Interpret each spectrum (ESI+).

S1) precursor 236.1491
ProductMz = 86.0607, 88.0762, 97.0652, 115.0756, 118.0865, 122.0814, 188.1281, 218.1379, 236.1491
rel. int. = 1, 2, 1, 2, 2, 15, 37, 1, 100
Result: The ion is C10H22NO5+. Estimated probability 1.00. Retention time: 88 s.
Peaks: m/z 88.0762 C4H10NO+ (loss of C6H12O4); m/z 115.0756 C6H11O2+ (loss of C4H11NO3); m/z 118.0865 C5H12NO2+ (loss of C5H10O3); m/z 122.0814 C4H12NO3+ (loss of C6H10O2); m/z 188.1281 C9H18NO3+ (loss of CH4O2); m/z 236.1491 precursor

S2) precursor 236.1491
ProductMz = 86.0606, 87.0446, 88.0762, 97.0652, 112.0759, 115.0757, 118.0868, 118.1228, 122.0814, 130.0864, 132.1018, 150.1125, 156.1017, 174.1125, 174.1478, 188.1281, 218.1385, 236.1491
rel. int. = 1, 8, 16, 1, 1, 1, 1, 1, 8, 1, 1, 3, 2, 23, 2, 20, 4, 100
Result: The ion is C10H22NO5+. Estimated probability 1.00. Retention time: 58 s.
Peaks: m/z 87.0446 C4H7O2+ (loss of C6H15NO3); m/z 88.0762 C4H10NO+ (loss of C6H12O4); m/z 112.0759 C6H10NO+ (loss of C4H12O4); m/z 122.0814 C4H12NO3+ (loss of C6H10O2); m/z 132.1018 C6H14NO2+ (loss of C4H8O3); m/z 150.1125 C6H16NO3+ (loss of C4H6O2); m/z 156.1017 C8H14NO2+ (loss of C2H8O3); m/z 174.1125 C8H16NO3+ (loss of C2H6O2); m/z 188.1281 C9H18NO3+ (loss of CH4O2); m/z 218.1385 C10H20NO4+ (loss of H2O); m/z 236.1491 precursor

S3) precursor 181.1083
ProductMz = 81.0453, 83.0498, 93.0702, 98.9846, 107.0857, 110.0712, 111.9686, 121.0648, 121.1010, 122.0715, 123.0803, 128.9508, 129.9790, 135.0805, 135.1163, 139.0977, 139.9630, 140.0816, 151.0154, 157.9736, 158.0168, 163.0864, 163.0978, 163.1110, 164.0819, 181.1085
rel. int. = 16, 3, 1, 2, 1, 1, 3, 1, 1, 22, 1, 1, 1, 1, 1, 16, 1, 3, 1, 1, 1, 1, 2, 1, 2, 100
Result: The ion is C8H13N4O+. Estimated probability 1.00. Retention time: 58 s.
Peaks: m/z 81.0453 C4H5N2+ (loss of C4H8N2O); m/z 122.0715 C6H8N3+ (loss of C2H5NO); m/z 139.0977 C6H11N4+ (loss of C2H2O); m/z 140.0816 C6H10N3O+ (loss of C2H3N); m/z 163.0978 C8H11N4+ (loss of H2O); m/z 164.0819 C8H10N3O+ (loss of NH3); m/z 181.1085 precursor

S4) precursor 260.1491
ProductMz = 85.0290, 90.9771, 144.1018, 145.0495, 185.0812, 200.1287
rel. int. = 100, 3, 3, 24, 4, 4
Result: Lipid: CAR 5:1;O (C12H21NO5, [M+H]+). Only the carbons, unsaturation and extra oxygens of the chain are known. Retention time: 81 s.
Peaks: m/z 85.0290 C4H5O2+ (loss of C8H17NO3); m/z 145.0495 C6H9O4+ (loss of C6H13NO); m/z 200.1287 C10H18NO3+ (loss of C2H4O2)

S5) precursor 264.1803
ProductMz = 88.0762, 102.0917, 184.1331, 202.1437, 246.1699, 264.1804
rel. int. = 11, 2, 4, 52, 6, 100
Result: C12H26NO5+; most likely C12H25NO5 as [M+H]+. No structure assigned. Estimated probability 0.95. Retention time: 90 s.
Ranked candidates for C12H25NO5 [M+H]+: O=C(O)CCCCCN(CCO)CCOCCO (in silico): 0.19; none of these: 0.81
Peaks: m/z 88.0762 C4H10NO+ (loss of C8H16O4); m/z 102.0917 C5H12NO+ (loss of C7H14O4); m/z 184.1331 C10H18NO2+ (loss of C2H8O3); m/z 202.1437 C10H20NO3+ (loss of C2H6O2); m/z 246.1699 C12H24NO4+ (loss of H2O); m/z 264.1804 precursor

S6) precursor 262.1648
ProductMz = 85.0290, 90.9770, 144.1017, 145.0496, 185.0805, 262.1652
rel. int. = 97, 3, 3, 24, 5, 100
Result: Fragments are those of a acylcarnitine. Mass fits CAR 5:0;O, C12H23NO5, as [M+H]+. Only the carbons, unsaturation and extra oxygens of the chain are known. Retention time: 87 s.
Peaks: m/z 85.0290 C4H5O2+ (loss of C8H19NO3); m/z 145.0496 C6H9O4+ (loss of C6H15NO); m/z 185.0805 C9H13O4+ (loss of C3H11NO); m/z 262.1652 precursor

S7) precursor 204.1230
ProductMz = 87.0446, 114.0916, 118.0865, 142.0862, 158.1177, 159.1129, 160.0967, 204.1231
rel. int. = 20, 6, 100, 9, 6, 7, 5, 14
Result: The ion is C9H18NO4+. Estimated probability 1.00. Retention time: 77 s.
Peaks: m/z 87.0446 C4H7O2+ (loss of C5H11NO2); m/z 114.0916 C6H12NO+ (loss of C3H6O3); m/z 118.0865 C5H12NO2+ (loss of C4H6O2); m/z 142.0862 C7H12NO2+ (loss of C2H6O2); m/z 158.1177 C8H16NO2+ (loss of CH2O2); m/z 160.0967 C7H14NO3+ (loss of C2H4O); m/z 204.1231 precursor

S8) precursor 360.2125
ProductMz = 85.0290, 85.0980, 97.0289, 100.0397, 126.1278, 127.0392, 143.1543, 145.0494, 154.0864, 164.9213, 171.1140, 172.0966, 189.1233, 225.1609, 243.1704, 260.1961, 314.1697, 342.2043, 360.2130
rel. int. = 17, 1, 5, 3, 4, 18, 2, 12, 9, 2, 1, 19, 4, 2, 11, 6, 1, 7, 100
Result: The ion is C16H30N3O6+. Estimated probability 0.99. Retention time: 55 s.
Peaks: m/z 85.0290 C4H5O2+; m/z 97.0289 C5H5O2+; m/z 100.0397 C4H6NO2+; m/z 126.1278 C8H16N+; m/z 127.0392 C6H7O3+; m/z 143.1543 C8H19N2+; m/z 145.0494 C6H9O4+; m/z 154.0864 C8H12NO2+; m/z 171.1140 C8H15N2O2+ (loss of C8H15NO4); m/z 172.0966 C8H14NO3+ (loss of C8H16N2O3); m/z 189.1233 C8H17N2O3+ (loss of C8H13NO3); m/z 225.1609 C12H21N2O2+ (loss of C4H9NO4); m/z 243.1704 C12H23N2O3+ (loss of C4H7NO3); m/z 360.2130 precursor

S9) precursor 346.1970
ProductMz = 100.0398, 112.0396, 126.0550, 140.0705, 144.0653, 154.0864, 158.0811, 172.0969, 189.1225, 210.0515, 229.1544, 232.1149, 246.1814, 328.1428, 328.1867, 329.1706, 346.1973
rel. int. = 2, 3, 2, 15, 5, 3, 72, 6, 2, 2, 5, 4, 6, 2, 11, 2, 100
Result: C15H28N3O6+; most likely C15H27N3O6 as [M+H]+. No structure assigned. Estimated probability 0.98. Retention time: 85 s.
Ranked candidates for C15H27N3O6 [M+H]+: O=C(O)CCC(=O)NCCCCNCCCNC(=O)CCC(=O)O (in silico): 0.22; none of these: 0.78
Peaks: m/z 112.0396 C5H6NO2+; m/z 140.0705 C7H10NO2+; m/z 144.0653 C6H10NO3+; m/z 158.0811 C7H12NO3+ (loss of C8H16N2O3); m/z 172.0969 C8H14NO3+ (loss of C7H14N2O3); m/z 229.1544 C11H21N2O3+ (loss of C4H7NO3); m/z 246.1814 C11H24N3O3+ (loss of C4H4O3); m/z 328.1867 C15H26N3O5+ (loss of H2O); m/z 346.1973 precursor

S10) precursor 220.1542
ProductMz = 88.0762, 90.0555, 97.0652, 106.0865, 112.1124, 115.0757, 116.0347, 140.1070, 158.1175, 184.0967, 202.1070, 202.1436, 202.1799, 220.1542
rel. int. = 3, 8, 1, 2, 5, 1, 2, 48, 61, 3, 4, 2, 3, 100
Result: C10H22NO4+; most likely C10H21NO4 as [M+H]+. No structure assigned. Estimated probability 0.94. Retention time: 85 s.
Peaks: m/z 88.0762 C4H10NO+ (loss of C6H12O3); m/z 90.0555 C3H8NO2+ (loss of C7H14O2); m/z 112.1124 C7H14N+ (loss of C3H8O4); m/z 140.1070 C8H14NO+ (loss of C2H8O3); m/z 158.1175 C8H16NO2+ (loss of C2H6O2); m/z 220.1542 precursor

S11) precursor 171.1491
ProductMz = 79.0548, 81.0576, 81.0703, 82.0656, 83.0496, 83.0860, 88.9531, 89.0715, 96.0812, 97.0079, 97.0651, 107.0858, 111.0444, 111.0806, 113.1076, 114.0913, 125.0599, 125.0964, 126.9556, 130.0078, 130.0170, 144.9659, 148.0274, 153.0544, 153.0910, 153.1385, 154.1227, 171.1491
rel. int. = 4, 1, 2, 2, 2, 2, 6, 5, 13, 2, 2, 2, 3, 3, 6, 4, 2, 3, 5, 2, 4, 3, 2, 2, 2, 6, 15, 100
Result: C9H19N2O+; most likely C9H18N2O as [M+H]+. No structure assigned. Estimated probability 0.82. Retention time: 59 s.
Peaks: m/z 79.0548 C6H7+ (loss of C3H12N2O); m/z 81.0703 C6H9+ (loss of C3H10N2O); m/z 82.0656 C5H8N+ (loss of C4H11NO); m/z 83.0496 C5H7O+ (loss of C4H12N2); m/z 83.0860 C6H11+ (loss of C3H8N2O); m/z 89.0715 C3H9N2O+ (loss of C6H10); m/z 96.0812 C6H10N+ (loss of C3H9NO); m/z 97.0651 C6H9O+ (loss of C3H10N2); m/z 107.0858 C8H11+ (loss of CH8N2O); m/z 111.0806 C7H11O+ (loss of C2H8N2); m/z 113.1076 C6H13N2+ (loss of C3H6O); m/z 114.0913 C6H12NO+ (loss of C3H7N); m/z 125.0964 C8H13O+ (loss of CH6N2); m/z 153.1385 C9H17N2+ (loss of H2O); m/z 154.1227 C9H16NO+ (loss of NH3); m/z 171.1491 precursor

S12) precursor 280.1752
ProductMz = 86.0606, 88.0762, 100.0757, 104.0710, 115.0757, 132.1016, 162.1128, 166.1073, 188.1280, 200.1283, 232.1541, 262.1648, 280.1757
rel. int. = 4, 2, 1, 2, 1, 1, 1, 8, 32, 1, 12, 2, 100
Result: C12H26NO6+; most likely C12H25NO6 as [M+H]+. No structure assigned. Estimated probability 0.82. Retention time: 94 s.
Peaks: m/z 86.0606 C4H8NO+ (loss of C8H18O5); m/z 88.0762 C4H10NO+ (loss of C8H16O5); m/z 104.0710 C4H10NO2+ (loss of C8H16O4); m/z 166.1073 C6H16NO4+ (loss of C6H10O2); m/z 188.1280 C9H18NO3+ (loss of C3H8O3); m/z 232.1541 C11H22NO4+ (loss of CH4O2); m/z 262.1648 C12H24NO5+ (loss of H2O); m/z 280.1757 precursor

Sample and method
Source given for the study: environmental samples
Mass spectrometer: Q Exactive
Sample: method: positive mode
Project: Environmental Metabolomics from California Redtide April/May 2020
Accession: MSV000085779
